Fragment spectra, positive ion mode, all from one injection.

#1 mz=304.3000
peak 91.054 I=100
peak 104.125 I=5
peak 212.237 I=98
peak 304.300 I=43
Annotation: Composition C21H38N+; not identified further. Likely class: Benzene and substituted derivatives. It comes off at 14.0 min.
Peak formulas, by exact mass: 304.300 precursor; 212.237 C14H30N+ (loss of C7H8); 91.054 C7H7+

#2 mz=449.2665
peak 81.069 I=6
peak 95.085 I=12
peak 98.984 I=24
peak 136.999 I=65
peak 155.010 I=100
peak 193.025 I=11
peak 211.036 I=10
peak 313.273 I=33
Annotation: Composition C22H42O7P+; not identified further. This ion alone may not settle the call. It comes off at 13.2 min.
Peak formulas, by exact mass: 313.273 C19H37O3+; 211.036 C6H12O6P+; 193.025 C6H10O5P+; 155.010 C3H8O5P+; 136.999 C3H6O4P+; 98.984 H4O4P+; 95.085 C7H11+; 81.069 C6H9+

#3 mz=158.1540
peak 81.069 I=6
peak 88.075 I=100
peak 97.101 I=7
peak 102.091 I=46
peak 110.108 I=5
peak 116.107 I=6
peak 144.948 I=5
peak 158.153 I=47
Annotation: C9H20NO+; most likely C9H19NO as [M+H]+. No structure assigned. It comes off at 13.0 min.
Ranked candidates for C9H19NO [M+H]+: 0.30 Nonanamide, CCCCCCCCC(N)=O; 0.70 something else
Peak formulas, by exact mass: 158.153 precursor; 116.107 C6H14NO+ (loss of C3H6); 102.091 C5H12NO+ (loss of C4H8); 97.101 C7H13+ (loss of C2H7NO); 88.075 C4H10NO+ (loss of C5H10); 81.069 C6H9+ (loss of C3H11NO)

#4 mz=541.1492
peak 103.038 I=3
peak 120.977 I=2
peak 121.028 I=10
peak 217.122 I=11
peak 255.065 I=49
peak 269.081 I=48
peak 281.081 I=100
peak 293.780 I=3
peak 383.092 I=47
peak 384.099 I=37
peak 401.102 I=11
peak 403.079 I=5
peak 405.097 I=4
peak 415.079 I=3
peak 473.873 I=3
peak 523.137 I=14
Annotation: No annotation. It comes off at 11.8 min.

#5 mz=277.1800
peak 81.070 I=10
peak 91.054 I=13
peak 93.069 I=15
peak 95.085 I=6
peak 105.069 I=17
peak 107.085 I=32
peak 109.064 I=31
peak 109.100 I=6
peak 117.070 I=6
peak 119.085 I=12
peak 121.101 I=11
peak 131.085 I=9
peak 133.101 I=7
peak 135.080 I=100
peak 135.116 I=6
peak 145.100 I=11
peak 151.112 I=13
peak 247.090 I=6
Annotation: Composition C17H25O3+; not identified further. It comes off at 12.2 min.
Peak formulas, by exact mass: 151.112 C10H15O+; 145.100 C11H13+; 135.116 C10H15+; 135.080 C9H11O+; 133.101 C10H13+; 131.085 C10H11+; 121.101 C9H13+; 119.085 C9H11+; 117.070 C9H9+; 109.100 C8H13+; 109.064 C7H9O+; 107.085 C8H11+; 105.069 C8H9+; 95.085 C7H11+; 93.069 C7H9+; 91.054 C7H7+; 81.070 C6H9+

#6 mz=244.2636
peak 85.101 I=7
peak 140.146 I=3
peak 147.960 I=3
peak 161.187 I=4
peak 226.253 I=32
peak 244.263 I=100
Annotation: Composition C15H34NO+; not identified further. It comes off at 12.9 min.
Peak formulas, by exact mass: 244.263 precursor; 226.253 C15H32N+ (loss of H2O); 85.101 C6H13+

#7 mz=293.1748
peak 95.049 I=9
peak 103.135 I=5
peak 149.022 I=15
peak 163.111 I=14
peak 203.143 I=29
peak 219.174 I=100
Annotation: C17H25O4+; most likely C17H24O4 as [M+H]+. No structure assigned. It comes off at 15.2 min.
Peak formulas, by exact mass: 219.174 C15H23O+ (loss of C2H2O3); 203.143 C14H19O+ (loss of C3H6O3); 163.111 C11H15O+; 149.022 C8H5O3+; 95.049 C6H7O+

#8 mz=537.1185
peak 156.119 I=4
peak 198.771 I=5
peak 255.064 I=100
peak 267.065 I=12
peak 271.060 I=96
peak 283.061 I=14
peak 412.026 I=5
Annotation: Not annotated. It comes off at 12.3 min.

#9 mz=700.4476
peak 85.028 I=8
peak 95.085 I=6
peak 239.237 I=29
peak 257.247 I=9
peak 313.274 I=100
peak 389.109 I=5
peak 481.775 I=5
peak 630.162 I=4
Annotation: Tentative composition C33H66NO14+. It comes off at 15.3 min.
Peak formulas, by exact mass: 313.274 C19H37O3+; 257.247 C16H33O2+; 239.237 C16H31O+; 95.085 C7H11+; 85.028 C4H5O2+

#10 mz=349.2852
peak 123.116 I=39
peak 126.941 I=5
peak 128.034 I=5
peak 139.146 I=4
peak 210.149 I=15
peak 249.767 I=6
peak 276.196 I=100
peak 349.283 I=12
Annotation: C21H37N2O2+; most likely C21H36N2O2 as [M+H]+. No structure assigned. It comes off at 12.4 min.
Peak formulas, by exact mass: 349.283 precursor; 276.196 C17H26NO2+ (loss of C4H11N); 210.149 C12H20NO2+; 123.116 C9H15+

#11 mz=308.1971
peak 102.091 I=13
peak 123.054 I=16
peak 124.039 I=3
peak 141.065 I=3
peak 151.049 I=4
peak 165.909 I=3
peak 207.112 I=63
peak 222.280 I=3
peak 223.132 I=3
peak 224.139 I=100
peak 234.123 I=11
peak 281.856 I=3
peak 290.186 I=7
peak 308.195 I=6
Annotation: Composition C16H26N3O3+; not identified further. It comes off at 15.3 min.
Peak formulas, by exact mass: 308.195 precursor; 290.186 C16H24N3O2+ (loss of H2O); 234.123 C12H16N3O2+ (loss of C4H10O); 224.139 C11H18N3O2+ (loss of C5H8O); 207.112 C11H15N2O2+; 151.049 C7H7N2O2+; 123.054 C6H7N2O+; 102.091 C5H12NO+

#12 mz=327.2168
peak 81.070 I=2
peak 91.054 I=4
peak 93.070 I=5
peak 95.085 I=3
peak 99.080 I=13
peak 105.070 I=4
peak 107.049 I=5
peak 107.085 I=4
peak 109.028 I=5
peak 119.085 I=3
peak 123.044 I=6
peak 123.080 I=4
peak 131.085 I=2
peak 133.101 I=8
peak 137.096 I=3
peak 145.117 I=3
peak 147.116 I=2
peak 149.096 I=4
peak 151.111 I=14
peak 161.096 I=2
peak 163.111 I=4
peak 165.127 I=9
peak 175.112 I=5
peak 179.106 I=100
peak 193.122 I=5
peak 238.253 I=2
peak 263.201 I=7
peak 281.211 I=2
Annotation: Composition C18H31O5+; not identified further. It comes off at 13.7 min.
Peak formulas, by exact mass: 193.122 C12H17O2+; 179.106 C11H15O2+; 175.112 C12H15O+; 165.127 C11H17O+; 151.111 C10H15O+; 149.096 C10H13O+; 133.101 C10H13+; 123.044 C7H7O2+; 109.028 C6H5O2+; 107.085 C8H11+; 107.049 C7H7O+; 99.080 C6H11O+; 93.070 C7H9+; 91.054 C7H7+

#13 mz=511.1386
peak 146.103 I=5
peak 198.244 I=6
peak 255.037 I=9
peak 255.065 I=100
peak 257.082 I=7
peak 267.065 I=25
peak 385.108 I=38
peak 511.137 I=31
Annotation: Composition C30H23O8+; not identified further. This ion alone may not settle the call. It comes off at 12.1 min.
Peak formulas, by exact mass: 511.137 precursor; 267.065 C16H11O4+; 255.065 C15H11O4+

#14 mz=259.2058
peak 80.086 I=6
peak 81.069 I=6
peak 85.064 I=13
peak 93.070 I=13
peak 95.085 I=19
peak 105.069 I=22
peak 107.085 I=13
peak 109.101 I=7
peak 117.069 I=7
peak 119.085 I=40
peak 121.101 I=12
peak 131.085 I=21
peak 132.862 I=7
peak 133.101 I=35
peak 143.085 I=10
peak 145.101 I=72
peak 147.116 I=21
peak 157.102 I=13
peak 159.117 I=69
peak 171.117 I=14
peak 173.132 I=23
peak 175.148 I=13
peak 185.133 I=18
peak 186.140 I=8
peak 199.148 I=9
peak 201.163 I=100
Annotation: Composition C18H27O+; not identified further. It comes off at 12.1 min.
Peak formulas, by exact mass: 201.163 C15H21+ (loss of C3H6O); 199.148 C15H19+ (loss of C3H8O); 185.133 C14H17+ (loss of C4H10O); 175.148 C13H19+ (loss of C5H8O); 173.132 C13H17+ (loss of C5H10O); 171.117 C13H15+ (loss of C5H12O); 159.117 C12H15+; 157.102 C12H13+; 147.116 C11H15+; 145.101 C11H13+; 143.085 C11H11+; 133.101 C10H13+; 131.085 C10H11+; 121.101 C9H13+; 119.085 C9H11+; 117.069 C9H9+; 109.101 C8H13+; 107.085 C8H11+; 105.069 C8H9+; 95.085 C7H11+; 93.070 C7H9+; 85.064 C5H9O+; 81.069 C6H9+

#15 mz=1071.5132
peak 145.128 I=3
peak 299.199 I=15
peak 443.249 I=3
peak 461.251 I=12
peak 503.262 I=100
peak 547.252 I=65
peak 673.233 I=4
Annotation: Unknown. It comes off at 12.0 min.

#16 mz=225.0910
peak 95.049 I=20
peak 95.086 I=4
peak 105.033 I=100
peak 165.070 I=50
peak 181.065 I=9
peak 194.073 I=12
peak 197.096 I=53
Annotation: Composition C15H13O2+; not identified further. It comes off at 14.9 min.
Ranked candidates for C15H14O3 [M+H-H2O]+: 0.12 methyl 2-hydroxy-2,2-diphenylacetate, COC(=O)C(O)(c1ccccc1)c1ccccc1; 0.06 2-hydroxy-2-methoxy-1,2-diphenylethanone, COC(O)(C(=O)c1ccccc1)c1ccccc1 (in silico); 0.82 something else
Peak formulas, by exact mass: 197.096 C14H13O+ (loss of CO); 194.073 C14H10O+•; 181.065 C13H9O+ (loss of C2H4O); 165.070 C13H9+ (loss of C2H4O2); 105.033 C7H5O+; 95.049 C6H7O+

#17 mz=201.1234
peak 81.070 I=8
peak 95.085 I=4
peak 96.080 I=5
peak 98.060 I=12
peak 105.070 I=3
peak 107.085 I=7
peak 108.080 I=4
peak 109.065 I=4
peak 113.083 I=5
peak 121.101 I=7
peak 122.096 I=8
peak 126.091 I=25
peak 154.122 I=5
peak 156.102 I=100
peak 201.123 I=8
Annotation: Composition C9H17N2O3+; not identified further. It comes off at 12.3 min.
Peak formulas, by exact mass: 201.123 precursor; 156.102 C8H14NO2+ (loss of CH3NO); 126.091 C7H12NO+ (loss of C2H5NO2); 122.096 C8H12N+ (loss of CH5NO3); 107.085 C8H11+ (loss of CH6N2O3); 98.060 C5H8NO+; 96.080 C6H10N+; 81.070 C6H9+

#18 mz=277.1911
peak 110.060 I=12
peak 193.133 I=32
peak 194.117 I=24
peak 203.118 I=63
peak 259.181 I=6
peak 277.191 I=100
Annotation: C16H25N2O2+; most likely C16H24N2O2 as [M+H]+. No structure assigned. It comes off at 13.5 min.
Ranked candidates for C16H24N2O2 [M+H]+: 0.21 CC(C)(C)C(=O)Nc1cccc(NC(=O)C(C)(C)C)c1; 0.09 CC(C)(C)C(=O)Nc1ccc(NC(=O)C(C)(C)C)cc1; 0.70 something else
Peak formulas, by exact mass: 277.191 precursor; 203.118 C12H15N2O+ (loss of C4H10O); 194.117 C11H16NO2+ (loss of C5H9N); 193.133 C11H17N2O+ (loss of C5H8O); 110.060 C6H8NO+

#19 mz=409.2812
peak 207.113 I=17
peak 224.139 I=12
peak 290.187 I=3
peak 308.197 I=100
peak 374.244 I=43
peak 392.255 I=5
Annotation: Tentative composition C21H37N4O4+. It comes off at 15.3 min.
Peak formulas, by exact mass: 374.244 C21H32N3O3+ (loss of H2O + NH3); 308.197 C16H26N3O3+; 224.139 C11H18N3O2+; 207.113 C11H15N2O2+

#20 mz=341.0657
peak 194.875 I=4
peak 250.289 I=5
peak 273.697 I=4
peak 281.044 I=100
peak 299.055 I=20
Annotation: Composition C18H13O7+; not identified further. It comes off at 12.3 min.
Peak formulas, by exact mass: 299.055 C16H11O6+ (loss of C2H2O); 281.044 C16H9O5+ (loss of C2H4O2)

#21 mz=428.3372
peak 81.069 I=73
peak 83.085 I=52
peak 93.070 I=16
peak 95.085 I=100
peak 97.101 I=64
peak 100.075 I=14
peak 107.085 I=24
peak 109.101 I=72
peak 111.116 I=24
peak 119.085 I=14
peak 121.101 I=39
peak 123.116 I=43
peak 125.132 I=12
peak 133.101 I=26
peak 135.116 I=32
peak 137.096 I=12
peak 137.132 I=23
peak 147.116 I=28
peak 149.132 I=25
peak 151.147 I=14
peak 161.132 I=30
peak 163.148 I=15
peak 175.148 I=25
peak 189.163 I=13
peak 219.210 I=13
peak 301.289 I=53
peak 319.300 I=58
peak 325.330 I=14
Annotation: Composition C24H46NO5+; not identified further. It comes off at 13.9 min.
Peak formulas, by exact mass: 219.210 C16H27+; 189.163 C14H21+; 175.148 C13H19+; 163.148 C12H19+; 161.132 C12H17+; 151.147 C11H19+; 149.132 C11H17+; 147.116 C11H15+; 137.132 C10H17+; 137.096 C9H13O+; 135.116 C10H15+; 133.101 C10H13+; 125.132 C9H17+; 123.116 C9H15+; 121.101 C9H13+; 119.085 C9H11+; 111.116 C8H15+; 109.101 C8H13+; 107.085 C8H11+; 100.075 C5H10NO+; 97.101 C7H13+; 95.085 C7H11+; 93.070 C7H9+; 83.085 C6H11+; 81.069 C6H9+

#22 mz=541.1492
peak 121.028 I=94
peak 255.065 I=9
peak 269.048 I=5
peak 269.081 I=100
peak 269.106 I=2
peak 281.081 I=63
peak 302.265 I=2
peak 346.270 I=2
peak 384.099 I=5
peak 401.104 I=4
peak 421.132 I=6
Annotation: C23H27ClFN4O8+ fits the precursor and fragments; [M+H]+ of C23H26ClFN4O8. Structure not assigned. It comes off at 12.6 min.
Peak formulas, by exact mass: 421.132 C21H23ClFN2O4+; 401.104 C21H19ClFN2O3+

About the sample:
MS platform: Orbitrap Fusion
Preparation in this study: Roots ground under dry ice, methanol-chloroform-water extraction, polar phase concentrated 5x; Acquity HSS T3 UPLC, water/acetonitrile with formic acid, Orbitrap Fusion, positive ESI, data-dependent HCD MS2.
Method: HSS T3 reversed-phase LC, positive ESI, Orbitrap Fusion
Run type: pooled QC
Title: Sorghum Root Metabolomics
